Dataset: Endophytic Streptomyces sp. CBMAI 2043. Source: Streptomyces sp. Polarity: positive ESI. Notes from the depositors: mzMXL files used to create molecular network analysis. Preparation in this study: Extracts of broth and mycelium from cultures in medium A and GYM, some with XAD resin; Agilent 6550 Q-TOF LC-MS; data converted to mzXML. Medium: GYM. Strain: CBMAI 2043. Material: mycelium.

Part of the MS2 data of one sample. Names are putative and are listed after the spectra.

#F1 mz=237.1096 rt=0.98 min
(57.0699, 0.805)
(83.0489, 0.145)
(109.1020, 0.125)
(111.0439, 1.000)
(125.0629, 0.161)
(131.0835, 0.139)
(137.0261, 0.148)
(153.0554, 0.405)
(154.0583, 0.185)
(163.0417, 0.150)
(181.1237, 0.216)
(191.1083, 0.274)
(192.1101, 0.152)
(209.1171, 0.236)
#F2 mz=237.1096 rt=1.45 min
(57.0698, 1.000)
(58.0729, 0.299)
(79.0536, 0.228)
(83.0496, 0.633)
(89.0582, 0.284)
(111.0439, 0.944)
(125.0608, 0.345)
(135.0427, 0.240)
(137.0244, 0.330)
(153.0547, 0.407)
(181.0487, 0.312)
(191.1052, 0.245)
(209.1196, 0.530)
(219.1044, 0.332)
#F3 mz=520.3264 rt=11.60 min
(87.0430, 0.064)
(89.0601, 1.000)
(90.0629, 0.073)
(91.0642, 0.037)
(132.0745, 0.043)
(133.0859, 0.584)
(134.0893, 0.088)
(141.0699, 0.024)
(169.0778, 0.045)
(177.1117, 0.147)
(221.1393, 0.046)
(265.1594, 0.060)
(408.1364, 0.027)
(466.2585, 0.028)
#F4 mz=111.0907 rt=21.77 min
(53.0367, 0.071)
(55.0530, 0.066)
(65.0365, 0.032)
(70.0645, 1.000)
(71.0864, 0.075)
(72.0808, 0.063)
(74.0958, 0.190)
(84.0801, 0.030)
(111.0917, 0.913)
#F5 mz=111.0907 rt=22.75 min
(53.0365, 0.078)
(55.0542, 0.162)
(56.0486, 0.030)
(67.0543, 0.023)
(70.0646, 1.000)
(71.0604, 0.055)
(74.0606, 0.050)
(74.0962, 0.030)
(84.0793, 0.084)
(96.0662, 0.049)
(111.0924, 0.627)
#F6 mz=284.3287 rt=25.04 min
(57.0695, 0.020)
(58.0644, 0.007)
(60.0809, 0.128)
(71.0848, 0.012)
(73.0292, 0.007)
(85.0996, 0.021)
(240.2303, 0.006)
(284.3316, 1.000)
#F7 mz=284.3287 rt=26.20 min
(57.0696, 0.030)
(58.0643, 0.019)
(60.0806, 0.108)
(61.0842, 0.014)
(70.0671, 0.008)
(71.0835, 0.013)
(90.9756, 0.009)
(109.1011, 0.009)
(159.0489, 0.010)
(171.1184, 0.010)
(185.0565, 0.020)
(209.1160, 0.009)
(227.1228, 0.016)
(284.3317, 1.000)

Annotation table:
F1 (237.1096): Composition C13H17O4+; not identified further.
Peak formulas, by exact mass: m/z 209.1171 C12H17O3+ loss of CO; m/z 153.0554 C8H9O3+ loss of C5H8O; m/z 111.0439 C6H7O2+ loss of C7H10O2; m/z 109.1020 C8H13+ loss of C5H4O4; m/z 83.0489 C5H7O+ loss of C8H10O3; m/z 57.0699 C4H9+ loss of C9H8O4
F2 (237.1096): Composition C13H17O4+; not identified further.
Peak formulas, by exact mass: m/z 181.0487 C9H9O4+ loss of C4H8; m/z 153.0547 C8H9O3+ loss of C5H8O; m/z 137.0244 C7H5O3+ loss of C6H12O; m/z 111.0439 C6H7O2+ loss of C7H10O2; m/z 83.0496 C5H7O+ loss of C8H10O3; m/z 79.0536 C6H7+ loss of C7H10O4; m/z 57.0698 C4H9+ loss of C9H8O4
F3 (520.3264): undecaethylene glycol, OCCOCCOCCOCCOCCOCCOCCOCCOCCOCCOCCO; C22H46O12, [M+NH4]+. No standard was run.
Structure candidates for C22H46O12 [M+NH4]+, most likely first: undecaethylene glycol, OCCOCCOCCOCCOCCOCCOCCOCCOCCOCCOCCO, p=0.94; not listed, p=0.06
Peak formulas, by exact mass: m/z 265.1594 C19H21O+; m/z 221.1393 C10H21O5+; m/z 177.1117 C8H17O4+; m/z 133.0859 C6H13O3+; m/z 89.0601 C4H9O2+
F4 (111.0907): Composition C6H11N2+; not identified further.
Peak formulas, by exact mass: m/z 111.0917 C6H11N2+ precursor; m/z 72.0808 C4H10N+ loss of C2HN; m/z 71.0864 C5H11+ loss of CN2; m/z 70.0645 C4H8N+ loss of C2H3N
F5 (111.0907): Composition C6H11N2+; not identified further.
Peak formulas, by exact mass: m/z 111.0924 C6H11N2+ precursor; m/z 71.0604 C3H7N2+ loss of C3H4; m/z 70.0646 C4H8N+ loss of C2H3N; m/z 55.0542 C4H7+ loss of C2H4N2
F6 (284.3287): Likely formula C19H42N ([M]+, ion C19H42N+). Likely class: Organonitrogen compounds.
Structure candidates for C19H42N [M]+, most likely first: cetrimonium, CCCCCCCCCCCCCCCC[N+](C)(C)C, p=0.18; not listed, p=0.82
Peak formulas, by exact mass: m/z 284.3316 C19H42N+ precursor; m/z 71.0848 C5H11+; m/z 60.0809 C3H10N+; m/z 58.0644 C3H8N+; m/z 57.0695 C4H9+
F7 (284.3287): Composition C19H42N+; not identified further. Likely class: Organonitrogen compounds.
Peak formulas, by exact mass: m/z 284.3317 C19H42N+ precursor; m/z 60.0806 C3H10N+; m/z 58.0643 C3H8N+; m/z 57.0696 C4H9+
